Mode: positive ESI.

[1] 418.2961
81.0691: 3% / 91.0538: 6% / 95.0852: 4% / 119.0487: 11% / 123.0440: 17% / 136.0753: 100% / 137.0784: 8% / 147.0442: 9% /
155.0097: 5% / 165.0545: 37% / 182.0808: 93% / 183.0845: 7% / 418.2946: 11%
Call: Ion C25H40NO4+, likely [M+H]+ of C25H39NO4; structure open. Class: Carboxylic acids and derivatives. Elutes at 14.0 min.
Annotated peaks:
- 91.0538 C7H7+
- 119.0487 C8H7O+
- 123.0440 C7H7O2+
- 136.0753 C8H10NO+
- 147.0442 C9H7O2+
- 165.0545 C9H9O3+
- 182.0808 C9H12NO3+
- 418.2946 C25H40NO4+ precursor

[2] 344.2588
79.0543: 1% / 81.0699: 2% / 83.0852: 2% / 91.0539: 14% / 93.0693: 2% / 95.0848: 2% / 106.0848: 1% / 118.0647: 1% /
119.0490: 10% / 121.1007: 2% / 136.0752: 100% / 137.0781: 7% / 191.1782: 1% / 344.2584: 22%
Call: The ion is C22H34NO2+. Elutes at 14.4 min.
Annotated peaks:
- 91.0539 C7H7+
- 119.0490 C8H7O+
- 136.0752 C8H10NO+
- 344.2584 C22H34NO2+ precursor

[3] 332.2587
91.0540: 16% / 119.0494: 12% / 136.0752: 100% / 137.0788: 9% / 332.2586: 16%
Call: The ion is C21H34NO2+. Elutes at 14.6 min.
Annotated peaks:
- 91.0540 C7H7+
- 119.0494 C8H7O+
- 136.0752 C8H10NO+
- 332.2586 C21H34NO2+ precursor
Structure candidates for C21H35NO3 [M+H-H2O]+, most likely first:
- CCCCCCCCCCCCC(=O)NCC(O)c1ccc(O)cc1 (in silico) (12%)
- none of these (88%)

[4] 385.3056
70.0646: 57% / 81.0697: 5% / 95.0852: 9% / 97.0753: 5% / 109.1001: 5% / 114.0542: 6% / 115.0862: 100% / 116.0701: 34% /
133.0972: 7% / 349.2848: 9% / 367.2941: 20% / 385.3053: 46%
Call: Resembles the [M+H]+ spectrum of FA 16:1 amide of ornithine (m/z 369.3112); the precursor differs by +O. That gives C21H40N2O4 ([M+H]+). Probably an extra oxygen (hydroxylated or oxidized form); the site is not known. Elutes at 10.6 min.
Annotated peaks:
- 70.0646 C4H8N+
- 81.0697 C6H9+
- 95.0852 C7H11+
- 97.0753 C5H9N2+
- 109.1001 C8H13+
- 114.0542 C5H8NO2+
- 115.0862 C5H11N2O+
- 116.0701 C5H10NO2+
- 133.0972 C5H13N2O2+
- 349.2848 C21H37N2O2+ (loss of 2 H2O)
- 367.2941 C21H39N2O3+ (loss of H2O)
- 385.3053 C21H41N2O4+ precursor

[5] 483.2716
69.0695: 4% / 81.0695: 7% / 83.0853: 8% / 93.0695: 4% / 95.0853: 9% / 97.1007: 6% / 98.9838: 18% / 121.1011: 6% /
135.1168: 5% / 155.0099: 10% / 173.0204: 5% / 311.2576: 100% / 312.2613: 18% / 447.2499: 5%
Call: Ion C22H44O9P+, likely [M+H]+ of C22H43O9P; structure open. Elutes at 11.5 min.
Annotated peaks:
- 69.0695 C5H9+
- 81.0695 C6H9+
- 83.0853 C6H11+
- 93.0695 C7H9+
- 95.0853 C7H11+
- 97.1007 C7H13+
- 98.9838 H4O4P+
- 121.1011 C9H13+
- 135.1168 C10H15+
- 155.0099 C3H8O5P+
- 173.0204 C3H10O6P+
- 311.2576 C19H35O3+
- 447.2499 C22H40O7P+ (loss of 2 H2O)

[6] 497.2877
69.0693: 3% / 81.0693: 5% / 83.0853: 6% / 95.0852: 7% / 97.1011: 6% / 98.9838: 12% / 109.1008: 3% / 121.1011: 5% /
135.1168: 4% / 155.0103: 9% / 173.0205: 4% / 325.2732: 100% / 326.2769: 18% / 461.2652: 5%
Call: Ion C23H46O9P+, likely [M+H]+ of C23H45O9P; structure open. Class: Glycerophospholipids. Elutes at 12.1 min.
Annotated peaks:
- 81.0693 C6H9+
- 83.0853 C6H11+
- 95.0852 C7H11+
- 97.1011 C7H13+
- 98.9838 H4O4P+
- 121.1011 C9H13+
- 135.1168 C10H15+
- 155.0103 C3H8O5P+
- 173.0205 C3H10O6P+
- 325.2732 C20H37O3+
- 461.2652 C23H42O7P+ (loss of 2 H2O)

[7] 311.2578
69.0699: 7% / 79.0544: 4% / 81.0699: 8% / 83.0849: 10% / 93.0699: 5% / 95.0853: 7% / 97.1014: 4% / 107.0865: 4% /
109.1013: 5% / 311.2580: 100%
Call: The ion is C19H35O3+. Class: Fatty Acyls. May be an in-source fragment. Elutes at 12.0 min.
Annotated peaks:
- 69.0699 C5H9+
- 79.0544 C6H7+
- 81.0699 C6H9+
- 83.0849 C6H11+
- 93.0699 C7H9+
- 95.0853 C7H11+
- 97.1014 C7H13+
- 109.1013 C8H13+
- 311.2580 C19H35O3+ precursor

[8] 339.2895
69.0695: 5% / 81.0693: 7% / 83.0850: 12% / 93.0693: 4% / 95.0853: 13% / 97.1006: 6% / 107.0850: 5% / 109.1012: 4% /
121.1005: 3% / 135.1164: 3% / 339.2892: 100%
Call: The ion is C21H39O3+. Elutes at 12.7 min.
Annotated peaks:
- 69.0695 C5H9+
- 81.0693 C6H9+
- 83.0850 C6H11+
- 93.0693 C7H9+
- 95.0853 C7H11+
- 97.1006 C7H13+
- 107.0850 C8H11+
- 109.1012 C8H13+
- 121.1005 C9H13+
- 135.1164 C10H15+
- 339.2892 C21H39O3+ precursor

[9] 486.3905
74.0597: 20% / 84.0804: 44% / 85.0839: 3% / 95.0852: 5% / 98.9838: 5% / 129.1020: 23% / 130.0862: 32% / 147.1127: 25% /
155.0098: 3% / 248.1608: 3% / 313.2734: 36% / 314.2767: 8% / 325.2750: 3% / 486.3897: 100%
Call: Ion C26H52N3O5+, likely [M+H]+ of C26H51N3O5; structure open. Elutes at 12.4 min.
Annotated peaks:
- 74.0597 C3H8NO+
- 84.0804 C5H10N+
- 95.0852 C7H11+
- 129.1020 C6H13N2O+
- 130.0862 C6H12NO2+
- 147.1127 C6H15N2O2+
- 313.2734 C19H37O3+
- 486.3897 C26H52N3O5+ precursor
Structure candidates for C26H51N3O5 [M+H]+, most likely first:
- CCCCCCCCCCCCCCCC(=O)NC(CCCCN)C(=O)NC(C(=O)O)C(C)O (17%)
- CCCCCCCCCCCCCCCC(=O)NC(C(=O)NC(CCCCN)C(=O)O)C(C)O (in silico) (7%)
- CCCCCCCCCCCCCCCC(=O)OC(C)C(N)C(=O)NC(CCCCN)C(=O)O (in silico) (5%)
- none of these (71%)

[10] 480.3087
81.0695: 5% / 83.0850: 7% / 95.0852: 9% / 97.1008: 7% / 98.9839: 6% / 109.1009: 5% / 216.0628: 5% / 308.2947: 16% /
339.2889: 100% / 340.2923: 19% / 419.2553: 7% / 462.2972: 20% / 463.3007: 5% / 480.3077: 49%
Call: Lipid: LPE 18:1 (C23H46NO7P, [M+H]+). Elutes at 12.9 min.
Annotated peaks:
- 81.0695 C6H9+
- 83.0850 C6H11+
- 95.0852 C7H11+
- 97.1008 C7H13+
- 98.9839 H4O4P+
- 109.1009 C8H13+
- 216.0628 C5H15NO6P+
- 308.2947 C20H38NO+
- 339.2889 C21H39O3+
- 419.2553 C21H40O6P+ (loss of C2H7NO)
- 462.2972 C23H45NO6P+ (loss of H2O)
- 480.3077 C23H47NO7P+ precursor

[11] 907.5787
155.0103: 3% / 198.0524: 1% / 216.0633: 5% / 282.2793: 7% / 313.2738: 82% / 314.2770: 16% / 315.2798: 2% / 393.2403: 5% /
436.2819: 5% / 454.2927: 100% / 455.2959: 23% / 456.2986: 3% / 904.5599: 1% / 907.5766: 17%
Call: The ion is C42H89N2O14P2+. Class: Glycerophospholipids. Elutes at 12.7 min.
Annotated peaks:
- 216.0633 C5H15NO6P+
- 282.2793 C18H36NO+
- 313.2738 C19H37O3+
- 907.5766 C42H89N2O14P2+ precursor

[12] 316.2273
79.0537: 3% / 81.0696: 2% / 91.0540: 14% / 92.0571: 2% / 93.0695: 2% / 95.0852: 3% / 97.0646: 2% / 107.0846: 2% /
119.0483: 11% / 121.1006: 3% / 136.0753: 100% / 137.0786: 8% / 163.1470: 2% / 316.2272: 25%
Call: Level 3: related to the [M+H]+ ion of a known compound, COc1ccccc1CCC(C)(C)NCC(O)c1ccc(O)cc1, with +H2 -O (-13.9793 Da). That gives C20H29NO2 ([M+H]+). Likely change: a carbonyl reduced to CH2. Treat the relationship as a lead only. Elutes at 13.0 min.
Annotated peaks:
- 91.0540 C7H7+
- 93.0695 C7H9+
- 95.0852 C7H11+
- 107.0846 C8H11+
- 119.0483 C8H7O+
- 136.0753 C8H10NO+
- 163.1470 C12H19+
- 316.2272 C20H30NO2+ precursor

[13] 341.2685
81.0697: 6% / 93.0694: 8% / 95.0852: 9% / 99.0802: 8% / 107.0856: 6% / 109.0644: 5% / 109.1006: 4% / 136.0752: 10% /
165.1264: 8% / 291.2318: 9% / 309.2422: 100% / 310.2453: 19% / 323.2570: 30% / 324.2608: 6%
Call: Tentative composition C20H37O4+. Elutes at 14.6 min.
Annotated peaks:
- 81.0697 C6H9+
- 93.0694 C7H9+
- 95.0852 C7H11+
- 99.0802 C6H11O+
- 107.0856 C8H11+
- 109.0644 C7H9O+
- 109.1006 C8H13+
- 165.1264 C11H17O+
- 291.2318 C19H31O2+ (loss of CH6O2)
- 309.2422 C19H33O3+ (loss of CH4O)
- 323.2570 C20H35O3+ (loss of H2O)

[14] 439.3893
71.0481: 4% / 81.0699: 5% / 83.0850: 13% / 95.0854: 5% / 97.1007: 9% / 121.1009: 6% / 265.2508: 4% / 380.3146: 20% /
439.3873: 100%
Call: Tentative composition C26H51N2O3+. Elutes at 14.0 min.
Annotated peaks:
- 71.0481 C4H7O+
- 81.0699 C6H9+
- 83.0850 C6H11+
- 95.0854 C7H11+
- 97.1007 C7H13+
- 121.1009 C9H13+
- 265.2508 C18H33O+
- 380.3146 C23H42NO3+ (loss of C3H9N)
- 439.3873 C26H51N2O3+ precursor

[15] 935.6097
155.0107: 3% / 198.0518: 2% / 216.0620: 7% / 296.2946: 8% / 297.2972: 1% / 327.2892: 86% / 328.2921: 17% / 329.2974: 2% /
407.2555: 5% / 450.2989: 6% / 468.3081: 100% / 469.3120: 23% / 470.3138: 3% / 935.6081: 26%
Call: The ion is C44H93N2O14P2+. Class: Glycerophospholipids. Elutes at 13.3 min.
Annotated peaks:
- 216.0620 C5H15NO6P+
- 296.2946 C19H38NO+
- 327.2892 C20H39O3+
- 450.2989 C29H40NO3+
- 935.6081 C44H93N2O14P2+ precursor

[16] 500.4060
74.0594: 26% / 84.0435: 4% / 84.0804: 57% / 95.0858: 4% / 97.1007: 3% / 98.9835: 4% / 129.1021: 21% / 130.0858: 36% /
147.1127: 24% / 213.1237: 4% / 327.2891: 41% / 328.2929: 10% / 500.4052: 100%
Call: Ion C27H54N3O5+, likely [M+H]+ of C27H53N3O5; structure open. Elutes at 12.9 min.
Annotated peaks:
- 74.0594 C3H8NO+
- 84.0435 C4H6NO+
- 84.0804 C5H10N+
- 95.0858 C7H11+
- 97.1007 C7H13+
- 129.1021 C6H13N2O+
- 130.0858 C6H12NO2+
- 147.1127 C6H15N2O2+
- 327.2891 C20H39O3+
- 500.4052 C27H54N3O5+ precursor
Structure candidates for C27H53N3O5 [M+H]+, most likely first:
- CCCCCCCCCCCCCCCCC(=O)NC(C(=O)NC(CCCCN)C(=O)O)C(C)O (in silico) (11%)
- CCCCCCCCCCCCCCCCC(=O)NC(CCCCN)C(=O)NC(C(=O)O)C(C)O (in silico) (3%)
- none of these (86%)

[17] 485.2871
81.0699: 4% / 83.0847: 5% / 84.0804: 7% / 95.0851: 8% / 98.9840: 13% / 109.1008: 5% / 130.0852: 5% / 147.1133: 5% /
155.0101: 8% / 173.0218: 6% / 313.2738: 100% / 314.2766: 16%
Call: Tentative: LPG 16:0 (C22H45O9P, [M+H]+). The spectrum gives chain length, not branching or attachment site. Class: lysophosphatidylglycerol. Elutes at 12.3 min.
Annotated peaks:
- 109.1008 C8H13+
- 155.0101 C3H8O5P+
- 313.2738 C19H37O3+

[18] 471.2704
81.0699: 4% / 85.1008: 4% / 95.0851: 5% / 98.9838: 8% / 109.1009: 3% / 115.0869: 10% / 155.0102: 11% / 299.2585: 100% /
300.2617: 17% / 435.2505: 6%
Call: Lipid LPG 15:0 (C21H43O9P, [M+H]+); chains and positions are not fixed. Elutes at 11.7 min.
Annotated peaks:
- 85.1008 C6H13+
- 95.0851 C7H11+
- 98.9838 H4O4P+
- 155.0102 C3H8O5P+
- 299.2585 C18H35O3+
- 435.2505 C21H40O7P+ (loss of 2 H2O)

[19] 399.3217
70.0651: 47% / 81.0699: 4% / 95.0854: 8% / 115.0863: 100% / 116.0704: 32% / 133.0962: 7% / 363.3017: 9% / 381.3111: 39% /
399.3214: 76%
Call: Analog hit: FA 16:1 amide of ornithine | [M+H]+ | delta +30.0106 | +CH2O. That gives C22H42N2O4 ([M+H]+). The scaffold is a hypothesis. Elutes at 11.5 min.
Annotated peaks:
- 70.0651 C4H8N+
- 81.0699 C6H9+
- 95.0854 C7H11+
- 115.0863 C5H11N2O+
- 116.0704 C5H10NO2+
- 133.0962 C5H13N2O2+
- 381.3111 C22H41N2O3+ (loss of H2O)
- 399.3214 C22H43N2O4+ precursor

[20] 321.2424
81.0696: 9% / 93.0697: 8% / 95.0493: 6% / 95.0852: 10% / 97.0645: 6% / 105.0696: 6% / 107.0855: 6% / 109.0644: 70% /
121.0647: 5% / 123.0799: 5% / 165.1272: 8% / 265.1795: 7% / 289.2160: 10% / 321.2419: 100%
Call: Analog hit: FA 18:3 methyl ester | [M+H]+ | delta +27.9949 | +CO. Formula C20H32O3, [M+H]+. Treat the relationship as a lead only. Elutes at 14.6 min.
Annotated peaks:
- 81.0696 C6H9+
- 93.0697 C7H9+
- 95.0493 C6H7O+
- 95.0852 C7H11+
- 97.0645 C6H9O+
- 105.0696 C8H9+
- 107.0855 C8H11+
- 109.0644 C7H9O+
- 121.0647 C8H9O+
- 123.0799 C8H11O+
- 165.1272 C11H17O+
- 289.2160 C19H29O2+ (loss of CH4O)
- 321.2419 C20H33O3+ precursor

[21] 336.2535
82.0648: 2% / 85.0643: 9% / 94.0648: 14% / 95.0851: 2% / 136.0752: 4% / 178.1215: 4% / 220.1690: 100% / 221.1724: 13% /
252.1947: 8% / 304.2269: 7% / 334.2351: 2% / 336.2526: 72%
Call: Ion C20H34NO3+, likely [M+H]+ of C20H33NO3; structure open. Elutes at 14.6 min.
Annotated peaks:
- 85.0643 C5H9O+
- 94.0648 C6H8N+
- 136.0752 C8H10NO+
- 178.1215 C11H16NO+
- 220.1690 C14H22NO+
- 252.1947 C15H26NO2+ (loss of C5H8O)
- 304.2269 C19H30NO2+ (loss of CH4O)
- 336.2526 C20H34NO3+ precursor

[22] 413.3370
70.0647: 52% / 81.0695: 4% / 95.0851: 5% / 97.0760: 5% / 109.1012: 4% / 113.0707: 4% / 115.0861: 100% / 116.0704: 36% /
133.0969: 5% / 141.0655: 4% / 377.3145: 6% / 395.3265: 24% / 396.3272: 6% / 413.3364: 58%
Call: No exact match. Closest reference: FA 16:1 amide of ornithine ([M+H]+ 369.3112), shifted by +44.0262 (+C2H4O). Likely C23H44N2O4, observed as [M+H]+. The scaffold is a hypothesis. Elutes at 11.9 min.
Annotated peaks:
- 70.0647 C4H8N+
- 81.0695 C6H9+
- 95.0851 C7H11+
- 97.0760 C5H9N2+
- 109.1012 C8H13+
- 115.0861 C5H11N2O+
- 116.0704 C5H10NO2+
- 133.0969 C5H13N2O2+
- 377.3145 C23H41N2O2+ (loss of 2 H2O)
- 395.3265 C23H43N2O3+ (loss of H2O)
- 413.3364 C23H45N2O4+ precursor

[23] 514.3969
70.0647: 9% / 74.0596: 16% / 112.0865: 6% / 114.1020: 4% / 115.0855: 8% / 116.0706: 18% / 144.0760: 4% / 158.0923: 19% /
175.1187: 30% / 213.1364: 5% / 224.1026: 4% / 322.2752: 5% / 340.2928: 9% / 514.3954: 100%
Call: Ion C26H52N5O5+, likely [M+H]+ of C26H51N5O5; structure open. Elutes at 12.6 min.
Annotated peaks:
- 70.0647 C4H8N+
- 74.0596 C3H8NO+
- 112.0865 C5H10N3+
- 114.1020 C5H12N3+
- 115.0855 C5H11N2O+
- 116.0706 C5H10NO2+
- 144.0760 C5H10N3O2+
- 158.0923 C6H12N3O2+
- 175.1187 C6H15N4O2+
- 224.1026 C10H14N3O3+
- 514.3954 C26H52N5O5+ precursor
Structure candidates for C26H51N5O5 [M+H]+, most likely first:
- CCCCCCCCCCCCCCCC(=O)NC(CCCNC(=N)N)C(=O)NC(C(=O)O)C(C)O (in silico) (11%)
- CCCCCCCCCCCCCCCC(=O)NC(C(=O)NC(CCCNC(=N)N)C(=O)O)C(C)O (in silico) (8%)
- none of these (81%)

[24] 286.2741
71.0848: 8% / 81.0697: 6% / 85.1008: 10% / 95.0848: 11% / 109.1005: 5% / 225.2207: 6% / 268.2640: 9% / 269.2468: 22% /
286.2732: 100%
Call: The ion is C17H36NO2+. Elutes at 13.8 min.
Annotated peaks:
- 71.0848 C5H11+
- 81.0697 C6H9+
- 85.1008 C6H13+
- 95.0848 C7H11+
- 109.1005 C8H13+
- 225.2207 C15H29O+ (loss of C2H7NO)
- 269.2468 C17H33O2+ (loss of NH3)
- 286.2732 C17H36NO2+ precursor

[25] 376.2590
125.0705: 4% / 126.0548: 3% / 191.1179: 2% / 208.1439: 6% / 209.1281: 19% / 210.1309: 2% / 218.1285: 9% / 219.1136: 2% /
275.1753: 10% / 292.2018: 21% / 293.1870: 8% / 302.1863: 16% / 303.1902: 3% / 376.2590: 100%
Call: The ion is C21H34N3O3+. Elutes at 10.5 min.
Annotated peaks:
- 125.0705 C6H9N2O+
- 126.0548 C6H8NO2+
- 191.1179 C11H15N2O+
- 208.1439 C11H18N3O+
- 209.1281 C11H17N2O2+
- 218.1285 C12H16N3O+
- 275.1753 C16H23N2O2+
- 292.2018 C16H26N3O2+ (loss of C5H8O)
- 293.1870 C19H23N3+•
- 302.1863 C17H24N3O2+ (loss of C4H10O)
- 376.2590 C21H34N3O3+ precursor

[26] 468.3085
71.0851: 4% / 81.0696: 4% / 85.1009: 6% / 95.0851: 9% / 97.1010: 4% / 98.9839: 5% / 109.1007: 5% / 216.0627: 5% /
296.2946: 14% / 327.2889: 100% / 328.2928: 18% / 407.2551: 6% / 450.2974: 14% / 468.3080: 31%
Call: lysophosphatidylethanolamine; LPE 17:0; C22H46NO7P; [M+H]+. The spectrum gives chain length, not branching or attachment site. Elutes at 13.1 min.
Annotated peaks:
- 81.0696 C6H9+
- 85.1009 C6H13+
- 95.0851 C7H11+
- 98.9839 H4O4P+
- 109.1007 C8H13+
- 216.0627 C5H15NO6P+
- 296.2946 C19H38NO+
- 327.2889 C20H39O3+
- 407.2551 C20H40O6P+ (loss of C2H7NO)
- 450.2974 C22H45NO6P+ (loss of H2O)
- 468.3080 C22H47NO7P+ precursor

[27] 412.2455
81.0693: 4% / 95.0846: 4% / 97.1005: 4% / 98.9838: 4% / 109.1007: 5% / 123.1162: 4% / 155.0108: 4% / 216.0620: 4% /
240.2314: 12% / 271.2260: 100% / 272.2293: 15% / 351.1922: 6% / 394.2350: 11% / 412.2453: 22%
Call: Level 3: LPE 13:0 | C18H38NO7P | [M+H]+. Elutes at 10.7 min.
Annotated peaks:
- 95.0846 C7H11+
- 97.1005 C7H13+
- 109.1007 C8H13+
- 216.0620 C5H15NO6P+
- 240.2314 C15H30NO+
- 271.2260 C16H31O3+
- 351.1922 C16H32O6P+ (loss of C2H7NO)
- 394.2350 C18H37NO6P+ (loss of H2O)
- 412.2453 C18H39NO7P+ precursor

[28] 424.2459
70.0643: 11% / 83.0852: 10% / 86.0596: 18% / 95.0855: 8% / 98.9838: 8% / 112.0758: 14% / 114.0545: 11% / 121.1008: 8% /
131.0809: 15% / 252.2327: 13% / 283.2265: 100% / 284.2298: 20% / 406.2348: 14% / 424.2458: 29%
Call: lysophosphatidylethanolamine; LPE 14:1; C19H38NO7P; [M+H]+. The chain is known only by its carbons and double bonds. Elutes at 10.7 min.
Annotated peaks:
- 70.0643 C4H8N+
- 83.0852 C6H11+
- 86.0596 C4H8NO+
- 95.0855 C7H11+
- 98.9838 H4O4P+
- 112.0758 C6H10NO+
- 114.0545 C5H8NO2+
- 121.1008 C9H13+
- 283.2265 C17H31O3+
- 406.2348 C19H37NO6P+ (loss of H2O)
- 424.2458 C19H39NO7P+ precursor

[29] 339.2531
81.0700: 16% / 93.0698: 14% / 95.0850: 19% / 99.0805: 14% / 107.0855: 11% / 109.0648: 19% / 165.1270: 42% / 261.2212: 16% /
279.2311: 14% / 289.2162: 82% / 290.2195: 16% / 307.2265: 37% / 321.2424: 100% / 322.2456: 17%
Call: Ion C20H35O4+, likely [M+H]+ of C20H34O4; structure open. Elutes at 14.3 min.
Annotated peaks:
- 81.0700 C6H9+
- 93.0698 C7H9+
- 95.0850 C7H11+
- 99.0805 C6H11O+
- 107.0855 C8H11+
- 109.0648 C7H9O+
- 165.1270 C11H17O+
- 261.2212 C18H29O+ (loss of C2H6O3)
- 279.2311 C18H31O2+ (loss of C2H4O2)
- 289.2162 C19H29O2+ (loss of CH6O2)
- 307.2265 C19H31O3+ (loss of CH4O)
- 321.2424 C20H33O3+ (loss of H2O)

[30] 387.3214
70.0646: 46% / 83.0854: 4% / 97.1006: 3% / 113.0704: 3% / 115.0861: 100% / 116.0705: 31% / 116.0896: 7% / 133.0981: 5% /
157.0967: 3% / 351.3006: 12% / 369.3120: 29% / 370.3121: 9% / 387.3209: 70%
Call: [M+H]+ of C21H42N2O4. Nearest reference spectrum 3-hydroxyhexadecanoyl ornithine, CCCCCCCCCCCCCC(O)CC(=O)NC(CCCN)C(=O)O; the fit is partial, so an isomer is as likely. The spectrum does not separate it from (3-hydroxypentadecanoyl)lysine. Elutes at 11.5 min.
Annotated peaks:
- 70.0646 C4H8N+
- 83.0854 C6H11+
- 97.1006 C7H13+
- 113.0704 C5H9N2O+
- 115.0861 C5H11N2O+
- 116.0705 C5H10NO2+
- 351.3006 C21H39N2O2+ (loss of 2 H2O)
- 387.3209 C21H43N2O4+ precursor

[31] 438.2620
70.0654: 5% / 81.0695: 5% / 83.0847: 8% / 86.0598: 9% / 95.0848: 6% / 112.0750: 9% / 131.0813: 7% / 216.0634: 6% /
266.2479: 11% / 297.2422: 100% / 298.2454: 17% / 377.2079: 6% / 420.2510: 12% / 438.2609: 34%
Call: Fragments are those of a lysophosphatidylethanolamine. Mass fits LPE 15:1, C20H40NO7P, as [M+H]+. Elutes at 11.3 min.
Annotated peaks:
- 70.0654 C4H8N+
- 81.0695 C6H9+
- 83.0847 C6H11+
- 86.0598 C4H8NO+
- 95.0848 C7H11+
- 112.0750 C6H10NO+
- 216.0634 C5H15NO6P+
- 266.2479 C17H32NO+
- 297.2422 C18H33O3+
- 377.2079 C18H34O6P+ (loss of C2H7NO)
- 420.2510 C20H39NO6P+ (loss of H2O)
- 438.2609 C20H41NO7P+ precursor

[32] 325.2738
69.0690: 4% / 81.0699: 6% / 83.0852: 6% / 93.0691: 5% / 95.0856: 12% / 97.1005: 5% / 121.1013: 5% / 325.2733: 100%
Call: The ion is C20H37O3+. Elutes at 12.4 min.
Annotated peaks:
- 69.0690 C5H9+
- 81.0699 C6H9+
- 83.0852 C6H11+
- 93.0691 C7H9+
- 95.0856 C7H11+
- 97.1005 C7H13+
- 121.1013 C9H13+
- 325.2733 C20H37O3+ precursor

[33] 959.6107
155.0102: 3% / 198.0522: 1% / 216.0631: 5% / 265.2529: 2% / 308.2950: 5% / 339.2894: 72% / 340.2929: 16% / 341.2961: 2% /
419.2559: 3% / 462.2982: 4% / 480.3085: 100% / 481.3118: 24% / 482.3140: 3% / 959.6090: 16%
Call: The ion is C46H93N2O14P2+. Class: Glycerophospholipids. Elutes at 13.0 min.
Annotated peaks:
- 216.0631 C5H15NO6P+
- 308.2950 C20H38NO+
- 339.2894 C21H39O3+
- 959.6090 C46H93N2O14P2+ precursor

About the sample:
Species: Vibrio coralliilyticus
Mass spectrometer: impact II
Extract: dried (lyophilized) material
Material: bacterial culture from coral isolate
